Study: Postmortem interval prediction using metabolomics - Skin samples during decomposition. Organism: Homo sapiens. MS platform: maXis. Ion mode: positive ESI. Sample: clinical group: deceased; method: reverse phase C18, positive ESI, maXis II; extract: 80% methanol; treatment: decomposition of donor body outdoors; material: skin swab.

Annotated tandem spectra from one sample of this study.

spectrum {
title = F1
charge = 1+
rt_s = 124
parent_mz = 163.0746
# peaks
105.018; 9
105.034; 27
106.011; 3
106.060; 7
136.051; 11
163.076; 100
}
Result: Composition C10H11O2+; not identified further. Possibly formed in the source.
Peaks: 163.076 = C10H11O2+ precursor | 105.034 = C7H5O+

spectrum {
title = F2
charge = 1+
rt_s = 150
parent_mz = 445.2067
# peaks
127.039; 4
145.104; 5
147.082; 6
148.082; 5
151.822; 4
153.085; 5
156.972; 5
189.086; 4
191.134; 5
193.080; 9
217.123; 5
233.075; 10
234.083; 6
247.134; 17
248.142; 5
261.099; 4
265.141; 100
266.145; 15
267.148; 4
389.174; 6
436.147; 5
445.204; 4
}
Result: C21H33O10+; most likely C21H32O10 as [M+H]+. No structure assigned.
Chance of each structure for C21H32O10 [M+H]+: dihydrophaseic acid 4-O-glucoside, CC(C=CC1(O)C2(C)COC1(C)CC(OC1OC(CO)C(O)C(O)C1O)C2)=CC(=O)O, p=0.43 | something else, p=0.57
Peaks: 445.204 = C21H33O10+ precursor | 265.141 = C15H21O4+ | 261.099 = C11H17O7+ | 247.134 = C15H19O3+ | 217.123 = C14H17O2+ | 147.082 = C10H11O+ | 127.039 = C6H7O3+

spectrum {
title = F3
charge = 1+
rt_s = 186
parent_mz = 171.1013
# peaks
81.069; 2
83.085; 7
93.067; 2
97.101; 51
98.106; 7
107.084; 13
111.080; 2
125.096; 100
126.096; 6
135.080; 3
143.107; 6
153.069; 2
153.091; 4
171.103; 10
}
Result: Composition C9H15O3+; not identified further.
Peaks: 171.103 = C9H15O3+ precursor | 143.107 = C8H15O2+ | 125.096 = C8H13O+ | 107.084 = C8H11+ | 97.101 = C7H13+ | 83.085 = C6H11+

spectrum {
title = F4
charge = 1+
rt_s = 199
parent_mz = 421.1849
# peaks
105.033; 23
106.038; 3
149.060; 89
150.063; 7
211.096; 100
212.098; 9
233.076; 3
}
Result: Composition C22H29O8+; not identified further.
Peaks: 211.096 = C11H15O4+ | 149.060 = C9H9O2+ | 105.033 = C7H5O+

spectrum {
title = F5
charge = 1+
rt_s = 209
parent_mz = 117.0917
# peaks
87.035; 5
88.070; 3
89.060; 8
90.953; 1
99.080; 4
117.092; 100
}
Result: C6H13O2+; most likely C6H12O2 as [M+H]+. No structure assigned.
Chance of each structure for C6H12O2 [M+H]+: 2-Methylvaleric Acid, CCCC(C)C(=O)O, p=0.14 | hexanoate, CCCCCC(=O)O, p=0.08 | CCC(C)CC(=O)O, p=0.08 | 2,2-dimethylbutyric acid, CCC(C)(C)C(=O)O, p=0.07 | 4-Methylvaleric acid, CC(C)CCC(=O)O, p=0.07 | something else, p=0.56
Peaks: 117.092 = C6H13O2+ precursor | 99.080 = C6H11O+ | 89.060 = C4H9O2+

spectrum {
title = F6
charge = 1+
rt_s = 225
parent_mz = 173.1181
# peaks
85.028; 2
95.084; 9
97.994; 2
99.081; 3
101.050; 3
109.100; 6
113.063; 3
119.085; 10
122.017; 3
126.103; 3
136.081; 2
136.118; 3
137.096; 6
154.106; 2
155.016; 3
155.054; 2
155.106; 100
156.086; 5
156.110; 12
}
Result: C9H17O3+; most likely C9H16O3 as [M+H]+. No structure assigned.
Chance of each structure for C9H16O3 [M+H]+: 4-oxononanoic acid, CCCCCC(=O)CCC(=O)O, p=0.20 | 6-(2-hydroxybutyl)oxan-2-one, CCC(O)CC1CCCC(=O)O1, p=0.06 | something else, p=0.74
Peaks: 155.106 = C9H15O2+ | 137.096 = C9H13O+ | 119.085 = C9H11+ | 109.100 = C8H13+ | 95.084 = C7H11+

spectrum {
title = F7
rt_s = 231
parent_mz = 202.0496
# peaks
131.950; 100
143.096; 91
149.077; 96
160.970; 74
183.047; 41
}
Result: No confident match or formula.

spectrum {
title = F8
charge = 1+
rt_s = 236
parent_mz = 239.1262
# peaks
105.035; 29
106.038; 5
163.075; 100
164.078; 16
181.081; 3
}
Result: C13H19O4+; most likely C13H18O4 as [M+H]+. No structure assigned.
Chance of each structure for C13H18O4 [M+H]+: 1-(2-hydroxypropoxy)propan-2-yl benzoate, CC(O)COCC(C)OC(=O)c1ccccc1, p=0.30 | 3-(3-hydroxypropoxy)propyl benzoate, O=C(OCCCOCCCO)c1ccccc1, p=0.12 | 2-(2-hydroxypropoxy)propyl benzoate, CC(O)COC(C)COC(=O)c1ccccc1, p=0.06 | 1-(1-hydroxypropan-2-yloxy)propan-2-yl benzoate, CC(CO)OCC(C)OC(=O)c1ccccc1, p=0.06 | 2-(1-hydroxypropan-2-yloxy)propyl benzoate, CC(CO)OC(C)COC(=O)c1ccccc1, p=0.03 | something else, p=0.43
Peaks: 163.075 = C10H11O2+ | 105.035 = C7H5O+

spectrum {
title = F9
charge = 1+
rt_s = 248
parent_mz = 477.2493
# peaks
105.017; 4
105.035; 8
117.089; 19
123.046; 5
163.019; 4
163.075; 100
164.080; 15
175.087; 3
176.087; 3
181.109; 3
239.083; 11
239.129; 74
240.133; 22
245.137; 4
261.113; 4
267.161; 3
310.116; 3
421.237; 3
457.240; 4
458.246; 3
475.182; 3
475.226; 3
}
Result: Composition C26H37O8+; not identified further.
Peaks: 261.113 = C15H17O4+ | 239.129 = C13H19O4+ | 239.083 = C19H11+ | 163.075 = C10H11O2+ | 123.046 = C7H7O2+ | 117.089 = C6H13O2+ | 105.017 = C3H5O4+

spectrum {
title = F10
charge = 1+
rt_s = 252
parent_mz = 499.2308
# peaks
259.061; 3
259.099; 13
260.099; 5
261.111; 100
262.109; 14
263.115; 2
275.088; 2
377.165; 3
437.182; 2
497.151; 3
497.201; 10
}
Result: Composition C26H36NaO8+; not identified further.
Peaks: 259.099 = C15H15O4+

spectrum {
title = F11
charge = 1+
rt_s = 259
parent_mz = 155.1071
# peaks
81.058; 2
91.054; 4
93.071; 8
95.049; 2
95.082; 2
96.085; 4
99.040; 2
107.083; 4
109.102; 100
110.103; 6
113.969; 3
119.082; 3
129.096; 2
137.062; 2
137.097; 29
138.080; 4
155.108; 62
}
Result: C9H15O2+; most likely C9H14O2 as [M+H]+. No structure assigned.
Chance of each structure for C9H14O2 [M+H]+: 2-nonen-4-olide, CCCCCC1C=CC(=O)O1, p=0.43 | 2-butan-2-yl-2,3-dihydropyran-6-one, CCC(C)C1CC=CC(=O)O1, p=0.05 | 2-butyl-3-methyl-2H-furan-5-one, CCCCC1OC(=O)C=C1C, p=0.03 | something else, p=0.49
Peaks: 155.108 = C9H15O2+ precursor | 137.097 = C9H13O+ | 109.102 = C8H13+ | 93.071 = C7H9+

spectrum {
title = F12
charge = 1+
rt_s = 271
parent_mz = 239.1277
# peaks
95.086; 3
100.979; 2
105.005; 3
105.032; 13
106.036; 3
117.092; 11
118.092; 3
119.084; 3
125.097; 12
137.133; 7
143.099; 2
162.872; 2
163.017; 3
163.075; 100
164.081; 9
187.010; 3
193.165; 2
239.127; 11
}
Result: C13H19O4+; most likely C13H18O4 as [M+H]+. No structure assigned.
Chance of each structure for C13H18O4 [M+H]+: 1-(2-hydroxypropoxy)propan-2-yl benzoate, CC(O)COCC(C)OC(=O)c1ccccc1, p=0.30 | 3-(3-hydroxypropoxy)propyl benzoate, O=C(OCCCOCCCO)c1ccccc1, p=0.12 | 2-(2-hydroxypropoxy)propyl benzoate, CC(O)COC(C)COC(=O)c1ccccc1, p=0.06 | 1-(1-hydroxypropan-2-yloxy)propan-2-yl benzoate, CC(CO)OCC(C)OC(=O)c1ccccc1, p=0.06 | 2-(1-hydroxypropan-2-yloxy)propyl benzoate, CC(CO)OC(C)COC(=O)c1ccccc1, p=0.03 | something else, p=0.43
Peaks: 239.127 = C13H19O4+ precursor | 163.075 = C10H11O2+ | 137.133 = C10H17+ | 125.097 = C8H13O+ | 117.092 = C6H13O2+ | 105.032 = C7H5O+
